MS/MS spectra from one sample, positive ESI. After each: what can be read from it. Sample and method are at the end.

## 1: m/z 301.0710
large (30-100%) | 301.071 [precursor]
medium (10-30%) | 167.034 [C8H7O4+ (C8H6O2 lost)], 231.065 [C13H11O4+ (C3H2O2 lost)]
small (0-10%) | 81.070, 95.085, 123.044 [C7H7O2+ (C9H6O4 lost)], 133.101, 161.024 [C9H5O3+ (C7H8O3 lost)], 163.039 [C9H7O3+ (C7H6O3 lost)], 175.039 [C10H7O3+ (C6H6O3 lost)], 203.070 [C12H11O3+ (C4H2O3 lost)], 217.086 [C13H13O3+ (C3O3 lost)], 245.081 [C14H13O4+ (C2O2 lost)], 255.066 [C15H11O4+ (CH2O2 lost)], 259.060 [C14H11O5+ (C2H2O lost)], 273.076 [C15H13O5+ (CO lost)], 283.060 [C16H11O5+ (H2O lost)], 283.205
ID: The ion is C16H13O6+. Confidence 1.00. It comes off at 3.4 min.

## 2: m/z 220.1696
large (30-100%) | 93.070 [C7H9+ (C7H13NO lost)], 121.101 [C9H13+ (C5H9NO lost)], 220.170 [precursor]
medium (10-30%) | 57.070 [C4H9+ (C10H13NO lost)], 74.097 [C4H12N+ (C10H10O lost)], 105.070 [C8H9+ (C6H13NO lost)], 119.086 [C9H11+ (C5H11NO lost)]
small (0-10%) | 72.081 [C4H10N+ (C10H12O lost)], 79.054 [C6H7+ (C8H15NO lost)], 91.054, 134.956, 147.081 [C10H11O+ (C4H11N lost)], 150.951, 159.007, 164.107, 178.946
ID: The ion is C14H22NO+. Confidence 0.99. It comes off at 1.8 min.

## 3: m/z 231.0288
large (30-100%) | 175.039 [C10H7O3+ (C2O2 lost)], 203.034 [C11H7O4+ (CO lost)], 231.029 [precursor]
medium (10-30%) | 188.010
small (0-10%) | 85.076, 89.039, 91.054, 112.112, 119.050, 129.138, 145.028, 147.044 [C9H7O2+ (C3O3 lost)], 157.133, 160.016, 165.018, 171.117, 189.055, 213.207
ID: The ion is C12H7O5+. Confidence 1.00. It comes off at 3.5 min.

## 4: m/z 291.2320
large (30-100%) | 81.070 [C6H9+], 93.070 [C7H9+ (C12H22O2 lost)], 95.086 [C7H11+ (C12H20O2 lost)], 105.070 [C8H9+ (C11H22O2 lost)], 107.086 [C8H11+ (C11H20O2 lost)], 119.086 [C9H11+ (C10H20O2 lost)], 131.085 [C10H11+ (C9H20O2 lost)], 133.101 [C10H13+ (C9H18O2 lost)], 145.101 [C11H13+ (C8H18O2 lost)], 147.117 [C11H15+ (C8H16O2 lost)], 149.133 [C11H17+ (C8H14O2 lost)], 159.117 [C12H15+ (C7H16O2 lost)], 161.132 [C12H17+ (C7H14O2 lost)], 173.133 [C13H17+ (C6H14O2 lost)], 187.148 [C14H19+ (C5H12O2 lost)], 199.148, 273.221 [C19H29O+ (H2O lost)], 291.232 [precursor]
ID: Ion C19H31O2+, likely [M+H]+ of C19H30O2; structure open. Confidence 0.91. It comes off at 3.2 min.

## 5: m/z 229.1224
large (30-100%) | 143.086 [C11H11+ (C4H6O2 lost)], 183.117 [C14H15+ (CH2O2 lost)], 187.112 [C13H15O+ (C2H2O lost)], 229.122 [precursor]
medium (10-30%) | 129.070 [C10H9+ (C5H8O2 lost)], 131.086 [C10H11+ (C5H6O2 lost)], 155.085 [C12H11+ (C3H6O2 lost)], 157.101 [C12H13+ (C3H4O2 lost)], 159.080 [C11H11O+ (C4H6O lost)], 159.117 [C12H15+ (C3H2O2 lost)], 168.093 [C13H12+•], 169.101 [C13H13+ (C2H4O2 lost)], 201.127 [C14H17O+ (CO lost)], 211.112 [C15H15O+ (H2O lost)]
small (0-10%) | 105.070 [C8H9+ (C7H8O2 lost)], 141.070 [C11H9+ (C4H8O2 lost)], 171.080 [C12H11O+ (C3H6O lost)], 175.112 [C12H15O+ (C3H2O lost)]
ID: The ion is C15H17O2+. Confidence 1.00. It comes off at 2.6 min.

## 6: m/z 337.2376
large (30-100%) | 79.054 [C6H7+], 81.070 [C6H9+], 93.070 [C7H9+], 95.086 [C7H11+], 105.070 [C8H9+], 107.086 [C8H11+], 109.101 [C8H13+], 119.085 [C9H11+], 121.101 [C9H13+], 131.086 [C10H11+], 145.101 [C11H13+ (C9H20O4 lost)], 147.117 [C11H15+ (C9H18O4 lost)], 159.117 [C12H15+ (C8H18O4 lost)], 273.221 [C19H29O+ (CH2O2 + H2O lost)], 283.206 [C20H27O+ (3 H2O lost)], 301.216 [C20H29O2+ (2 H2O lost)]
medium (10-30%) | 133.101 [C10H13+], 149.132 [C11H17+ (C9H16O4 lost)]
ID: The ion is C20H33O4+. Confidence 0.99. It comes off at 3.1 min.
Chance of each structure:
  CC1CCC2(CO)C(C(=O)O)=CCCC2C1(C)CCC(CO)CCO as [M+H-H2O]+ 30%
  CC1CCC2(C)C(C(=O)O)=CCCC2C1(C)CCC(=CCO)CO as [M+H]+ 5%
  CC1CC2OC(=O)C3=CCCC(C1(C)CCC(CO)CCO)C32C as [M+H]+ 4%
  Salvicin, CC(=CCO)CCC1(C)C(C)CC(O)C2(C)C(C(=O)O)=CCCC12 as [M+H]+ 3%
  other 58%

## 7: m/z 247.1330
large (30-100%) | 124.087, 131.086 [C10H11+ (C5H8O3 lost)], 143.085 [C11H11+ (C4H8O3 lost)], 159.117 [C12H15+ (C3H4O3 lost)], 183.117 [C14H15+ (CH2O2 + H2O lost)], 187.112 [C13H15O+ (C2H4O2 lost)], 201.128 [C14H17O+ (CH2O2 lost)], 205.123 [C13H17O2+ (C2H2O lost)], 229.122 [C15H17O2+ (H2O lost)], 247.133 [precursor]
medium (10-30%) | 105.070 [C8H9+ (C7H10O3 lost)], 117.070 [C9H9+ (C6H10O3 lost)], 133.101 [C10H13+ (C5H6O3 lost)], 145.101 [C11H13+ (C4H6O3 lost)], 157.101 [C12H13+ (C3H6O3 lost)], 169.102 [C13H13+ (C2H6O3 lost)], 189.091 [C12H13O2+ (C3H6O lost)], 211.111 [C15H15O+ (2 H2O lost)]
ID: The ion is C15H19O3+. Confidence 1.00. It comes off at 2.6 min.
Chance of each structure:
  Arglabin, C=C1C(=O)OC2C1CCC1(C)OC13CC=C(C)C23 as [M+H]+ 10%
  8-Epi-Xanthatine, C=C1C(=O)OC2CC(C)C(C=CC(C)=O)=CCC12 as [M+H]+ 9%
  C=C1C(=O)OC2CC(C)(CCCC(C)=O)C(=O)CC12 as [M+H-H2O]+ 6%
  other 75%

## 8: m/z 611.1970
large (30-100%) | 71.050 [C4H7O+], 85.028 [C4H5O2+], 195.028 [C9H7O5+], 303.086 [C16H15O6+]
medium (10-30%) | 129.054 [C6H9O3+], 153.018 [C7H5O4+], 171.029 [C7H7O5+], 177.055 [C10H9O3+], 219.029 [C11H7O5+], 263.056 [C13H11O6+]
small (0-10%) | 50.036, 69.034 [C4H5O+], 174.106, 177.018 [C9H5O4+], 315.087 [C17H15O6+], 369.098 [C20H17O7+], 413.124 [C22H21O8+ (C6H14O7 lost)], 444.310
ID: Neohesperidin, COc1ccc(C2CC(=O)c3c(O)cc(OC4OC(CO)C(O)C(O)C4OC4OC(C)C(O)C(O)C4O)cc3O2)cc1O or a close isomer (C28H34O15, [M+H]+). Likely class: Flavonoids. Confidence 0.98. It comes off at 1.6 min.
Chance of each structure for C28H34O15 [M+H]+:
  Hesperidin, COc1ccc(C2CC(=O)c3c(O)cc(OC4OC(COC5OC(C)C(O)C(O)C5O)C(O)C(O)C4O)cc3O2)cc1O 30%
  Neohesperidin, COc1ccc(C2CC(=O)c3c(O)cc(OC4OC(CO)C(O)C(O)C4OC4OC(C)C(O)C(O)C4O)cc3O2)cc1O 18%
  Clematin, COc1cc(C2CC(=O)c3c(O)cc(OC4OC(COC5OC(C)C(O)C(O)C5O)C(O)C(O)C4O)cc3O2)ccc1O 4%
  other 48%

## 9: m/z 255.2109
large (30-100%) | 199.148 [C15H19+ (C4H8 lost)], 255.211 [precursor]
medium (10-30%) | 145.101 [C11H13+ (C8H14 lost)], 171.117 [C13H15+ (C6H12 lost)], 185.132 [C14H17+ (C5H10 lost)], 213.164 [C16H21+ (C3H6 lost)]
small (0-10%) | 81.070 [C6H9+ (C13H18 lost)], 95.085 [C7H11+ (C12H16 lost)], 119.086 [C9H11+ (C10H16 lost)], 129.070 [C10H9+ (C9H18 lost)], 131.086 [C10H11+ (C9H16 lost)], 133.101 [C10H13+ (C9H14 lost)], 143.086 [C11H11+ (C8H16 lost)], 157.101 [C12H13+ (C7H14 lost)], 159.117 [C12H15+ (C7H12 lost)], 173.132 [C13H17+ (C6H10 lost)], 187.148 [C14H19+ (C5H8 lost)], 227.179 [C17H23+ (C2H4 lost)]
ID: The ion is C19H27+. Confidence 1.00. It comes off at 3.1 min.

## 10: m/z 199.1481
large (30-100%) | 199.148 [precursor]
medium (10-30%) | 143.085 [C11H11+ (C4H8 lost)], 157.101 [C12H13+ (C3H6 lost)]
small (0-10%) | 82.897, 129.070 [C10H9+ (C5H10 lost)], 131.086 [C10H11+ (C5H8 lost)], 171.117 [C13H15+ (C2H4 lost)]
ID: The ion is C15H19+. Confidence 0.99. It comes off at 3.2 min.

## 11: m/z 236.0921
large (30-100%) | 203.058 [C11H9NO3+•], 236.092 [precursor]
medium (10-30%) | 221.068 [C11H11NO4+•]
small (0-10%) | 67.011, 175.063, 181.163, 192.065 [C10H10NO3+ (C2H4O lost)], 204.065, 220.061, 221.046
ID: Ion C12H14NO4+, likely [M+H]+ of C12H13NO4; structure open. Confidence 0.98. It comes off at 3.0 min.
Chance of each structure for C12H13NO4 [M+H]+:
  Cherianoine, COc1cc2ccn(C)c(=O)c2c(OC)c1O 6%
  6,7,8-trimethoxy-2H-isoquinolin-1-one, COc1cc2cc[nH]c(=O)c2c(OC)c1OC 4%
  4,7,8-trimethoxy-2-quinolone, COc1ccc2c(OC)cc(=O)[nH]c2c1OC 3%
  3,4,8-trimethoxy-1H-quinolin-2-one, COc1c(OC)c2cccc(OC)c2[nH]c1=O 3%
  other 84%

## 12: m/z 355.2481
large (30-100%) | 81.070 [C6H9+], 93.070 [C7H9+], 95.086 [C7H11+], 105.070 [C8H9+], 107.086 [C8H11+], 109.101 [C8H13+], 119.085 [C9H11+], 131.086 [C10H11+], 133.101 [C10H13+], 145.101 [C11H13+], 147.117 [C11H15+], 149.133 [C11H17+], 159.117 [C12H15+ (C8H20O5 lost)], 199.148, 255.211 [C19H27+ (CH8O5 lost)], 273.221 [C19H29O+ (CH6O4 lost)], 283.206 [C20H27O+ (H8O4 lost)], 301.216 [C20H29O2+ (3 H2O lost)]
ID: The ion is C20H35O5+. Another ion of the same compound would help confirm this. Confidence 0.95. It comes off at 3.2 min.

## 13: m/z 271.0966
large (30-100%) | 121.065 [C8H9O+ (C8H6O3 lost)], 135.044 [C8H7O2+ (C8H8O2 lost)], 163.039 [C9H7O3+ (C7H8O lost)], 239.071 [C15H11O3+ (CH4O lost)], 243.102 [C15H15O3+ (CO lost)], 271.095 [precursor]
medium (10-30%) | 137.060 [C8H9O2+ (C8H6O2 lost)], 229.050 [C13H9O4+ (C3H6 lost)]
small (0-10%) | 55.060, 142.846
ID: The ion is C16H15O4+. Confidence 1.00. It comes off at 3.6 min.
Chance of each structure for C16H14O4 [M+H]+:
  sativanone, COc1ccc(C2COc3cc(O)ccc3C2=O)cc1 10%
  other 90%

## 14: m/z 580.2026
large (30-100%) | 247.060 [C13H11O5+]
medium (10-30%) | 145.064 [C10H9O+], 173.059 [C11H9O2+], 189.055 [C11H9O3+], 203.070 [C12H11O3+], 409.112 [C19H21O10+ (C8H13NO3 lost)]
small (0-10%) | 55.956, 98.096, 112.074, 192.111, 201.055, 205.870, 229.049, 267.066, 299.091 [C17H15O5+], 307.780, 358.290, 539.208
ID: [M+NH4]+, C27H30O13, COc1cc(C2c3cc4c(c(OC5OC(CO)C(O)C(O)C5O)c3CC3COC(=O)C32)OCO4)cc(OC)c1O, alpha-peltatin-beta-D-glucoside [level 2] A positional isomer or stereoisomer could give the same spectrum. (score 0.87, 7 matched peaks). It comes off at 1.7 min.

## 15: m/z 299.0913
large (30-100%) | 121.065 [C8H9O+ (C9H6O4 lost)], 135.044 [C8H7O2+ (C9H8O3 lost)], 163.039 [C9H7O3+ (C8H8O2 lost)], 231.029 [C12H7O5+ (C5H8 lost)], 299.093 [precursor]
medium (10-30%) | 175.039 [C10H7O3+ (C7H8O2 lost)], 203.034 [C11H7O4+ (C6H8O lost)], 215.034 [C12H7O4+ (C5H8O lost)], 216.042 [C12H8O4+•], 229.050 [C13H9O4+ (C4H6O lost)], 239.071 [C15H11O3+ (C2H4O2 lost)], 243.101 [C15H15O3+ (C2O2 lost)], 271.096 [C16H15O4+ (CO lost)]
small (0-10%) | 125.060 [C7H9O2+ (C10H6O3 lost)], 137.060 [C8H9O2+ (C9H6O3 lost)], 151.039 [C8H7O3+ (C9H8O2 lost)], 217.050 [C12H9O4+ (C5H6O lost)], 284.068
ID: The ion is C17H15O5+. Confidence 1.00. It comes off at 3.5 min.

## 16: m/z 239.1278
large (30-100%) | 93.070 [C7H9+ (C6H10O4 lost)], 105.018 [C3H5O4+ (C10H14 lost)], 135.117 [C10H15+ (C3H4O4 lost)]
medium (10-30%) | 239.127 [precursor]
small (0-10%) | 69.954, 71.981, 74.097, 87.008, 89.060, 107.085 [C8H11+ (C5H8O4 lost)], 141.121, 178.965, 179.987, 195.138
ID: Ion C13H19O4+, likely [M+H]+ of C13H18O4; structure open. Confidence 0.97. It comes off at 1.6 min.

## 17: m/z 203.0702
large (30-100%) | 145.065 [C10H9O+ (C2H2O2 lost)], 173.060 [C11H9O2+ (CH2O lost)], 203.070 [precursor]
small (0-10%) | 82.005, 105.070 [C8H9+ (C4H2O3 lost)], 106.960, 115.055, 117.070 [C9H9+ (C3H2O3 lost)], 120.077, 129.071, 147.080 [C10H11O+ (C2O2 lost)], 152.990, 154.997, 175.076, 188.047
ID: The ion is C12H11O3+. Confidence 0.97. It comes off at 1.6 min.

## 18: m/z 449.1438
large (30-100%) | 177.055 [C10H9O3+], 195.029 [C9H7O5+], 245.044 [C13H9O5+], 263.055 [C13H11O6+ (C9H14O4 lost)], 287.055 [C15H11O6+ (C7H14O4 lost)]
medium (10-30%) | 69.034 [C4H5O+], 71.049 [C4H7O+], 85.028 [C4H5O2+], 135.044 [C8H7O2+], 153.018 [C7H5O4+], 183.029 [C8H7O5+], 219.029 [C11H7O5+], 303.087 [C16H15O6+ (C6H10O4 lost)], 395.113 [C22H19O7+ (3 H2O lost)], 413.123 [C22H21O8+ (2 H2O lost)]
small (0-10%) | 165.018 [C8H5O4+], 221.044 [C11H9O5+], 315.087 [C17H15O6+ (C5H10O4 lost)]
ID: Ion C22H25O10+, likely [M+H]+ of C22H24O10; structure open. Likely class: Flavonoids. Confidence 0.96. It comes off at 1.8 min.

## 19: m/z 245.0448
large (30-100%) | 245.045 [precursor]
medium (10-30%) | 217.050 [C12H9O4+ (CO lost)], 230.021
small (0-10%) | 84.960, 131.049 [C9H7O+ (C4H2O4 lost)], 147.864, 161.060 [C10H9O2+ (C3O3 lost)], 175.038, 180.984, 189.055 [C11H9O3+ (C2O2 lost)], 199.147, 202.026 [C11H6O4+•]
ID: Ion C13H9O5+, likely [M+H]+ of C13H8O5; structure open. Likely class: Coumarins and derivatives. Confidence 0.95. It comes off at 3.2 min.
Chance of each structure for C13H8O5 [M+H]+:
  6-methoxypyrano[2,3-f]chromene-2,8-dione, COc1cc2ccc(=O)oc2c2ccc(=O)oc12 43%
  4-methoxy-5-oxofuro[3,2-g]chromene-7-carbaldehyde, COc1c2ccoc2cc2oc(C=O)cc(=O)c12 19%
  other 38%

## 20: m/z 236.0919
large (30-100%) | 203.058 [C11H9NO3+•], 236.092 [precursor]
medium (10-30%) | 175.063 [C10H9NO2+•], 221.068 [C11H11NO4+•]
small (0-10%) | 58.045, 72.990, 90.963, 121.047, 186.027, 192.066 [C10H10NO3+ (C2H4O lost)], 206.045 [C10H8NO4+ (C2H6 lost)], 213.088
ID: Ion C12H14NO4+, likely [M+H]+ of C12H13NO4; structure open. Confidence 0.99. It comes off at 3.6 min.
Chance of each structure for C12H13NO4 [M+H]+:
  Cherianoine, COc1cc2ccn(C)c(=O)c2c(OC)c1O 6%
  6,7,8-trimethoxy-2H-isoquinolin-1-one, COc1cc2cc[nH]c(=O)c2c(OC)c1OC 4%
  4,7,8-trimethoxy-2-quinolone, COc1ccc2c(OC)cc(=O)[nH]c2c1OC 3%
  3,4,8-trimethoxy-1H-quinolin-2-one, COc1c(OC)c2cccc(OC)c2[nH]c1=O 3%
  other 84%

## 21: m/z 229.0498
large (30-100%) | 201.054 [C12H9O3+ (CO lost)], 229.050 [precursor]
medium (10-30%) | 186.031 [C11H6O3+•]
small (0-10%) | 69.929, 88.933, 94.058, 117.070
ID: The ion is C13H9O4+. Confidence 0.98. It comes off at 3.8 min.

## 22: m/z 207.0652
large (30-100%) | 91.054 [C7H7+ benzyl/tropylium], 119.049 [C8H7O+ (C3H4O3 lost)], 147.044 [C9H7O2+ coumaroyl acylium], 175.039 [C10H7O3+ (CH4O lost)]
medium (10-30%) | 207.065 [precursor]
small (0-10%) | 65.039, 77.039 [C6H5+ phenyl], 89.039, 103.054 [C8H7+ (C3H4O4 lost)], 129.033, 132.020, 145.028 [C9H5O2+ (C2H6O2 lost)], 149.023 [C8H5O3+ (C3H6O lost)], 157.040, 164.047, 179.070 [C10H11O3+ (CO lost)], 192.042
ID: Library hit: Sinapic acid; C11H12O5; [M+H-H2O]+; COc1cc(C=CC(=O)O)cc(OC)c1O. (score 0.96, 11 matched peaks). It comes off at 1.8 min.

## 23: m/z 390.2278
large (30-100%) | 372.217 [C22H30NO4+ (H2O lost)]
medium (10-30%) | 342.206 [C21H28NO3+ (CH4O2 lost)], 390.228 [precursor]
small (0-10%) | 57.002, 70.011, 83.952, 94.065, 122.060, 140.071 [C7H10NO2+], 193.887, 199.065, 221.080, 261.834, 264.942, 296.203, 314.211 [C20H28NO2+ (C2H4O3 lost)], 326.211, 354.207 [C22H28NO3+ (2 H2O lost)]
ID: The ion is C22H32NO5+. Confidence 0.92. It comes off at 3.4 min.

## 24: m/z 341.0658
large (30-100%) | 161.023 [C9H5O3+ (C9H8O4 lost)], 163.039 [C9H7O3+ (C9H6O4 lost)], 187.039 [C11H7O3+ (C7H6O4 lost)], 295.061 [C17H11O5+ (CH2O2 lost)], 297.076 [C17H13O5+ (CO2 lost)], 323.055 [C18H11O6+ (H2O lost)]
medium (10-30%) | 123.044 [C7H7O2+], 133.028 [C8H5O2+], 135.044 [C8H7O2+], 136.052 [C8H8O2+•], 137.023 [C7H5O3+], 151.039 [C8H7O3+ (C10H6O4 lost)], 159.044 [C10H7O2+ (C8H6O5 lost)], 162.031 [C9H6O3+•], 253.050 [C15H9O4+ (C3H4O3 lost)], 279.065 [C17H11O4+ (CH2O3 lost)]
small (0-10%) | 131.049 [C9H7O+], 233.058
ID: The ion is C18H13O7+. Confidence 0.99. It comes off at 1.9 min.

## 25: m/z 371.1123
large (30-100%) | 299.055 [C16H11O6+ (C4H8O lost)], 353.102 [C20H17O6+ (H2O lost)], 371.112 [precursor]
small (0-10%) | 53.058, 77.085, 89.060, 142.035, 165.018 [C8H5O4+], 183.029 [C8H7O5+ (C12H12O2 lost)], 219.065 [C12H11O4+ (C8H8O3 lost)], 281.046, 311.053, 335.091 [C20H15O5+ (2 H2O lost)]
ID: The ion is C20H19O7+. Confidence 1.00. It comes off at 3.8 min.

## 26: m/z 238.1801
large (30-100%) | 57.070 [C4H9+ (C10H15NO2 lost)], 74.097 [C4H12N+ (C10H12O2 lost)], 119.085 [C9H11+ (C5H13NO2 lost)], 121.101 [C9H13+ (C5H11NO2 lost)], 238.180 [precursor]
medium (10-30%) | 79.054 [C6H7+ (C8H17NO2 lost)], 81.070 [C6H9+ (C8H15NO2 lost)], 93.070 [C7H9+ (C7H15NO2 lost)], 121.065 [C8H9O+ (C6H15NO lost)], 123.080 [C8H11O+ (C6H13NO lost)], 137.096 [C9H13O+ (C5H11NO lost)], 147.080, 165.091 [C10H13O2+ (C4H11N lost)], 196.170 [C12H22NO+ (C2H2O lost)]
small (0-10%) | 91.054 [C7H7+ (C7H17NO2 lost)], 105.070 [C8H9+ (C6H15NO2 lost)], 123.044 [C7H7O2+ (C7H17N lost)], 220.169 [C14H22NO+ (H2O lost)]
ID: The ion is C14H24NO2+. Confidence 0.98. It comes off at 1.8 min.

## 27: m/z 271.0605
large (30-100%) | 271.060 [precursor]
medium (10-30%) | 137.023 [C7H5O3+ (C8H6O2 lost)], 215.070 [C13H11O3+ (C2O2 lost)]
small (0-10%) | 81.070, 131.086, 161.023 [C9H5O3+ (C6H6O2 lost)], 169.100, 197.059 [C13H9O2+ (C2H2O3 lost)], 199.039 [C12H7O3+ (C3H4O2 lost)], 210.951, 213.165, 225.055 [C14H9O3+ (CH2O2 lost)], 228.962, 243.065 [C14H11O4+ (CO lost)], 253.050 [C15H9O4+ (H2O lost)], 253.087, 253.195, 268.318
ID: The ion is C15H11O5+. Likely class: Isoflavonoids. Confidence 1.00. It comes off at 3.0 min.

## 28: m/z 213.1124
large (30-100%) | 107.086 [C8H11+ (C3H6O4 lost)], 135.080 [C9H11O+ (C2H6O3 lost)], 137.096 [C9H13O+ (C2H4O3 lost)], 163.075 [C10H11O2+ (CH6O2 lost)], 181.086 [C10H13O3+ (CH4O lost)]
medium (10-30%) | 67.055 [C5H7+ (C6H10O4 lost)], 79.054 [C6H7+ (C5H10O4 lost)], 93.070 [C7H9+ (C4H8O4 lost)], 117.070 [C9H9+ (C2H8O4 lost)], 121.065 [C8H9O+ (C3H8O3 lost)], 125.096 [C8H13O+ (C3H4O3 lost)], 151.075 [C9H11O2+ (C2H6O2 lost)], 153.091 [C9H13O2+ (C2H4O2 lost)], 213.112 [precursor]
small (0-10%) | 91.054 [C7H7+ (C4H10O4 lost)], 109.065 [C7H9O+ (C4H8O3 lost)], 109.101 [C8H13+ (C3H4O4 lost)], 123.080 [C8H11O+ (C3H6O3 lost)]
ID: The ion is C11H17O4+. Confidence 1.00. It comes off at 3.0 min.

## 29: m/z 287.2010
large (30-100%) | 269.190 [C19H25O+ (H2O lost)], 287.201 [precursor]
medium (10-30%) | 81.070 [C6H9+], 93.070 [C7H9+ (C12H18O2 lost)], 95.086 [C7H11+ (C12H16O2 lost)], 107.085 [C8H11+ (C11H16O2 lost)], 133.101 [C10H13+ (C9H14O2 lost)], 135.117 [C10H15+ (C9H12O2 lost)], 145.101 [C11H13+ (C8H14O2 lost)], 157.101 [C12H13+ (C7H14O2 lost)], 159.117 [C12H15+ (C7H12O2 lost)], 177.091 [C11H13O2+ (C8H14 lost)], 185.132 [C14H17+ (C5H10O2 lost)], 241.195 [C18H25+ (CH2O2 lost)]
small (0-10%) | 67.055 [C5H7+], 109.101 [C8H13+ (C11H14O2 lost)], 171.117 [C13H15+ (C6H12O2 lost)], 213.164 [C16H21+ (C3H6O2 lost)]
ID: The ion is C19H27O2+. Confidence 1.00. It comes off at 3.0 min.

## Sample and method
Acquired on: Q Exactive
Preparation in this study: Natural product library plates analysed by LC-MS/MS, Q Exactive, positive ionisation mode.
Method: Q Exactive, positive mode
Material: natural product library plate
Title: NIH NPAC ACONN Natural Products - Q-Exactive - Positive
